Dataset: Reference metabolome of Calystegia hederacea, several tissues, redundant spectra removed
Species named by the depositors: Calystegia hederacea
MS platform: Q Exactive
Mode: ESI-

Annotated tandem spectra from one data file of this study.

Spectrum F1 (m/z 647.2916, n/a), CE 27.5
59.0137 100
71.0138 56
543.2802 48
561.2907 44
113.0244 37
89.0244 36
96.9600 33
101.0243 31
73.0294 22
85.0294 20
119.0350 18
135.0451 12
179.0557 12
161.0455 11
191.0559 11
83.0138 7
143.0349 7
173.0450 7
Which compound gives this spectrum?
Likely formula C30H48O15 ([M-H]-, ion C30H47O15-). Confidence 0.92.
Fragment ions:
- 59.0137 C2H3O2-
- 71.0138 C3H3O2-
- 73.0294 C3H5O2-
- 83.0138 C4H3O2-
- 85.0294 C4H5O2-
- 89.0244 C3H5O3-
- 101.0243 C4H5O3-
- 113.0244 C5H5O3-
- 119.0350 C4H7O4-
- 135.0451 C8H7O2-
- 143.0349 C6H7O4-
- 161.0455 C6H9O5-
- 179.0557 C6H11O6-
- 191.0559 C7H11O6-

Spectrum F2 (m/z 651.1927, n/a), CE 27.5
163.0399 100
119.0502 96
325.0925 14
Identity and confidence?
Composition C30H35O16-; not identified further. Confidence 1.00.
Fragment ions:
- 119.0502 C8H7O-
- 163.0399 C9H7O3-
Candidates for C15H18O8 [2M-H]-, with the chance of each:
- O=C(O)C=Cc1ccccc1OC1OC(CO)C(O)C(O)C1O, p=30%
- O=C(O)C=Cc1ccc(OC2OC(CO)C(O)C(O)C2O)cc1, p=12%
- something else, p=58%

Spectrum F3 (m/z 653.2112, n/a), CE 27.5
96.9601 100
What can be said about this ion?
Not annotated.

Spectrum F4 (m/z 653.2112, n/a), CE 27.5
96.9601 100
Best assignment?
Unknown.

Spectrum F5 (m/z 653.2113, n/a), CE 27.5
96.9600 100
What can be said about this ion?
No annotation.

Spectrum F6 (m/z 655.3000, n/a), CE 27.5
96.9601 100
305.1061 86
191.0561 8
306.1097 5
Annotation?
No annotation.

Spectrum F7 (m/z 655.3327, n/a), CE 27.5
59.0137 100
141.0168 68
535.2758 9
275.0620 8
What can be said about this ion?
Unassigned.

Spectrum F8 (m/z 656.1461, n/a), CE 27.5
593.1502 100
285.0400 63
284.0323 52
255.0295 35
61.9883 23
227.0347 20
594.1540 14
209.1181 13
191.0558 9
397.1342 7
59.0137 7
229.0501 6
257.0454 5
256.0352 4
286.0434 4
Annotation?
Unknown.

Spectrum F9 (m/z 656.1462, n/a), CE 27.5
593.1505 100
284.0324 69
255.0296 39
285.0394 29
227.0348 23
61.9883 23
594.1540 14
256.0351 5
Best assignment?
Unknown.

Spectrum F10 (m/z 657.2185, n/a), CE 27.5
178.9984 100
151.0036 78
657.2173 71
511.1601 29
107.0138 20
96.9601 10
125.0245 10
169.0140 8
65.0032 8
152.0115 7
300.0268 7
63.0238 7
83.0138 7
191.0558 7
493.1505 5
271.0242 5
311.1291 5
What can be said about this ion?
Likely formula C33H38O14 ([M-H]-, ion C33H37O14-). Confidence 0.97.
Fragment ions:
- 63.0238 C5H3-
- 65.0032 C4HO-
- 83.0138 C4H3O2-
- 125.0245 C6H5O3-
- 169.0140 C7H5O5-
- 191.0558 C7H11O6-
- 311.1291 C19H19O4-
- 493.1505 C27H25O9-
- 657.2173 precursor

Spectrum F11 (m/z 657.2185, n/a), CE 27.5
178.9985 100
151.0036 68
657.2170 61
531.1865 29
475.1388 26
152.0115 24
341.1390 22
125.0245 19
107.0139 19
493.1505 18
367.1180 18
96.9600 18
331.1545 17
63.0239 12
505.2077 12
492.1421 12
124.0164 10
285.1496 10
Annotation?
Likely formula C33H38O14 ([M-H]-, ion C33H37O14-). Confidence 0.94.
Fragment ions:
- 63.0239 C5H3-
- 124.0164 C6H4O3-•
- 125.0245 C6H5O3-
- 152.0115 C7H4O4-•
- 285.1496 C18H21O3-
- 492.1421 C27H24O9-•
- 493.1505 C27H25O9-
- 505.2077 C26H33O10-
- 657.2170 precursor

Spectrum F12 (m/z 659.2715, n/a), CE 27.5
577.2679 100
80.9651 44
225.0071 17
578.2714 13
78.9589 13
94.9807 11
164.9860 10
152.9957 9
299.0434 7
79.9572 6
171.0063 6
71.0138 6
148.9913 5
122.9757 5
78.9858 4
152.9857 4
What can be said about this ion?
No annotation.

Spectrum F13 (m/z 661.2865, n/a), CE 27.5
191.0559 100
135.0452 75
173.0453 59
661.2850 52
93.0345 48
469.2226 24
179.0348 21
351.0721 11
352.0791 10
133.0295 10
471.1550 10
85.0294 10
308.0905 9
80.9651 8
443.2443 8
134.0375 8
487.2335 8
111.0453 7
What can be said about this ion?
Composition C34H45O13-; not identified further. Confidence 0.93.
Fragment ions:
- 85.0294 C4H5O2-
- 93.0345 C6H5O-
- 111.0453 C6H7O2-
- 133.0295 C8H5O2-
- 135.0452 C8H7O2-
- 173.0453 C7H9O5-
- 179.0348 C9H7O4-
- 191.0559 C7H11O6-
- 351.0721 C16H15O9-
- 443.2443 C26H35O6-
- 487.2335 C27H35O8-
- 661.2850 precursor

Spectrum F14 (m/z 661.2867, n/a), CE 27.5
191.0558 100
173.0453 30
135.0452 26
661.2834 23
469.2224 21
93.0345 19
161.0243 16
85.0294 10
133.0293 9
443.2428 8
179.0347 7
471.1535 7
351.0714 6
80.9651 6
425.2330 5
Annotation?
Composition C34H45O13-; not identified further. Confidence 0.93.
Fragment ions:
- 85.0294 C4H5O2-
- 93.0345 C6H5O-
- 133.0293 C8H5O2-
- 135.0452 C8H7O2-
- 161.0243 C9H5O3-
- 173.0453 C7H9O5-
- 179.0347 C9H7O4-
- 191.0558 C7H11O6-
- 425.2330 C26H33O5-
- 471.1535 C21H27O12-
- 661.2834 precursor

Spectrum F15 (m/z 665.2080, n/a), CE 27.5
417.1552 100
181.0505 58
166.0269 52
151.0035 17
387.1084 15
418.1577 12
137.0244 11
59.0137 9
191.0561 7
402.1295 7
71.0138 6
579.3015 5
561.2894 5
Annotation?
Likely formula C31H38O16 ([M-H]-, ion C31H37O16-). Likely class: Lignan glycosides. Confidence 0.96.
Fragment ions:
- 59.0137 C2H3O2-
- 71.0138 C3H3O2-
- 137.0244 C7H5O3-
- 166.0269 C8H6O4-•
- 181.0505 C9H9O4-
- 191.0561 C7H11O6-
- 387.1084 C20H19O8-
- 417.1552 C22H25O8-
Candidates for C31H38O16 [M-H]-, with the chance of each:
- COc1cc(C2OCC3C(c4cc(OC)c(OC5OC(COC(=O)CC(=O)O)C(O)C(O)C5O)c(OC)c4)OCC23)cc(OC)c1O (in silico), p=16%
- something else, p=84%

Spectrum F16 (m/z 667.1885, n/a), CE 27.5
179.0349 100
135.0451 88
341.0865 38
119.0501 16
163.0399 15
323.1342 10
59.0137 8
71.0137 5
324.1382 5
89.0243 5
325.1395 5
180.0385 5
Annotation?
Composition C30H35O17-; not identified further. Confidence 0.99.
Fragment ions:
- 59.0137 C2H3O2-
- 71.0137 C3H3O2-
- 89.0243 C3H5O3-
- 119.0501 C8H7O-
- 135.0451 C8H7O2-
- 163.0399 C9H7O3-
- 179.0349 C9H7O4-

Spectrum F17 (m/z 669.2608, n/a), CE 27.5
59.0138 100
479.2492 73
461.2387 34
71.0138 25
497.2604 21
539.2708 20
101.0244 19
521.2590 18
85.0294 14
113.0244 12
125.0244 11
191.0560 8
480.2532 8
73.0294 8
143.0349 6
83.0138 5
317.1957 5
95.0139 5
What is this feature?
Composition C28H45O18-; not identified further. Confidence 0.95.
Fragment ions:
- 59.0138 C2H3O2-
- 71.0138 C3H3O2-
- 73.0294 C3H5O2-
- 83.0138 C4H3O2-
- 85.0294 C4H5O2-
- 95.0139 C5H3O2-
- 101.0244 C4H5O3-
- 113.0244 C5H5O3-
- 125.0244 C6H5O3-
- 143.0349 C6H7O4-
- 191.0560 C7H11O6-
- 497.2604 C22H41O12-
- 539.2708 C24H43O13-

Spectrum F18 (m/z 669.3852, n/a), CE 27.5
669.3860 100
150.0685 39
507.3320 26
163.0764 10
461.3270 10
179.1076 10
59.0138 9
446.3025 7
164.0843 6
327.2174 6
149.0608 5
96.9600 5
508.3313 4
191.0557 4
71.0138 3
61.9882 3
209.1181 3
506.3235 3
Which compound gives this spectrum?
Likely formula C35H58O12 ([M-H]-, ion C35H57O12-). Confidence 0.96.
Fragment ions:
- 59.0138 C2H3O2-
- 71.0138 C3H3O2-
- 149.0608 C9H9O2-
- 150.0685 C9H10O2-•
- 163.0764 C10H11O2-
- 164.0843 C10H12O2-•
- 179.1076 C11H15O2-
- 191.0557 C7H11O6-
- 209.1181 C12H17O3-
- 327.2174 C18H31O5-
- 461.3270 C28H45O5-
- 669.3860 precursor

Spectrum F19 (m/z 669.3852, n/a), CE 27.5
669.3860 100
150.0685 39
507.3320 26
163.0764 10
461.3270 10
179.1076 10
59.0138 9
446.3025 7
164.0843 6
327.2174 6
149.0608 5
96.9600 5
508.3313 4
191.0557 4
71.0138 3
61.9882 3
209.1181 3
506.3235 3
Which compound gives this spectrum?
Likely formula C35H58O12 ([M-H]-, ion C35H57O12-). Confidence 0.96.
Fragment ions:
- 59.0138 C2H3O2-
- 71.0138 C3H3O2-
- 149.0608 C9H9O2-
- 150.0685 C9H10O2-•
- 163.0764 C10H11O2-
- 164.0843 C10H12O2-•
- 179.1076 C11H15O2-
- 191.0557 C7H11O6-
- 209.1181 C12H17O3-
- 327.2174 C18H31O5-
- 461.3270 C28H45O5-
- 669.3860 precursor

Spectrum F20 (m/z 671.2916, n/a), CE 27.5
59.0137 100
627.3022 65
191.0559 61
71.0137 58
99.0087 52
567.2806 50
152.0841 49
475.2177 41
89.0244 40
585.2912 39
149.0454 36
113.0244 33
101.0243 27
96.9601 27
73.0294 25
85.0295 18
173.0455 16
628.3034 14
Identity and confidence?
Composition C32H47O15-; not identified further. Confidence 0.95.
Fragment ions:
- 59.0137 C2H3O2-
- 71.0137 C3H3O2-
- 73.0294 C3H5O2-
- 85.0295 C4H5O2-
- 89.0244 C3H5O3-
- 99.0087 C4H3O3-
- 101.0243 C4H5O3-
- 113.0244 C5H5O3-
- 149.0454 C5H9O5-
- 152.0841 C9H12O2-•
- 173.0455 C7H9O5-
- 191.0559 C7H11O6-
- 567.2806 C29H43O11-
- 585.2912 C29H45O12- (C3H2O3 lost)
- 627.3022 C31H47O13- (CO2 lost)

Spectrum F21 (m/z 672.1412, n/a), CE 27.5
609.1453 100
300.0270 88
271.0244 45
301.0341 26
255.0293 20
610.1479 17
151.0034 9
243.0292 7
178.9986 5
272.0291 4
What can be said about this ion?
Unassigned.

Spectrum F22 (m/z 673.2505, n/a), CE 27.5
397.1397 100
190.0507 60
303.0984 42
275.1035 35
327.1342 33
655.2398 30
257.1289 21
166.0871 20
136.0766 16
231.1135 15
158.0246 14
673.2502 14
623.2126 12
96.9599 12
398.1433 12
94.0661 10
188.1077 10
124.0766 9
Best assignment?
Best formula C34H33F3N8O4 as [M-H]-; not identified further.
Fragment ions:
- 94.0661 C6H8N-
- 124.0766 C7H10NO-
- 136.0766 C8H10NO-
- 303.0984 C8H12FN8O4-
- 623.2126 C33H27F2N7O4-•
- 655.2398 C34H30F3N8O3- (H2O lost)
- 673.2502 precursor

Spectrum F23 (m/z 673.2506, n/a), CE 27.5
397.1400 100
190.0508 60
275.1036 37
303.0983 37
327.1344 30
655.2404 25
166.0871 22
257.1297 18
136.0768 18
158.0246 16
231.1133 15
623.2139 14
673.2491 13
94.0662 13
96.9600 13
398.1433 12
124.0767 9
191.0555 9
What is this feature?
Level 4: C34H33F3N8O4 | [M-H]-.
Fragment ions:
- 94.0662 C6H8N-
- 124.0767 C7H10NO-
- 136.0768 C8H10NO-
- 303.0983 C8H12FN8O4-
- 623.2139 C33H26F3N8O2- (CH6O2 lost)
- 655.2404 C34H30F3N8O3- (H2O lost)
- 673.2491 precursor

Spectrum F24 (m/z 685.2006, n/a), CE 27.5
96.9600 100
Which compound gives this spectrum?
No confident match or formula.

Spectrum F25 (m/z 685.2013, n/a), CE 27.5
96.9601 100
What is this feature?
No annotation.

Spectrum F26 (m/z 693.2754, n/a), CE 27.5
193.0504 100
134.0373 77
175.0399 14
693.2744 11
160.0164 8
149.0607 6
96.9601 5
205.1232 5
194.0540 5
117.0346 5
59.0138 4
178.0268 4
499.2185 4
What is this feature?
Not annotated.

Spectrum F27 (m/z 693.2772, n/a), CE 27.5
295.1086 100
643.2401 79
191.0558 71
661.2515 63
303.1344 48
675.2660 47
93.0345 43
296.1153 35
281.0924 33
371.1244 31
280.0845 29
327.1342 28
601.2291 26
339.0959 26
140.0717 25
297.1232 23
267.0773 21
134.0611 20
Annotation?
Composition C35H41N4O11-; not identified further. Confidence 0.91.
Fragment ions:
- 93.0345 C6H5O-
- 134.0611 C8H8NO-
- 140.0717 C7H10NO2-
- 191.0558 C7H11O6-
- 267.0773 C15H11N2O3-
- 295.1086 C17H15N2O3-
- 296.1153 C14H18NO6-
- 297.1232 C14H19NO6-•
- 327.1342 C15H21NO7-•
- 339.0959 C13H15N4O7-
- 371.1244 C16H21NO9-•
- 601.2291 C29H35N3O11-•
- 661.2515 C34H37N4O10- (CH4O lost)

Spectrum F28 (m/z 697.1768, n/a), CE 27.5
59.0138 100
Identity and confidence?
Not annotated.

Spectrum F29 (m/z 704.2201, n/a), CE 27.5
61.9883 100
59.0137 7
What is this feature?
No annotation.
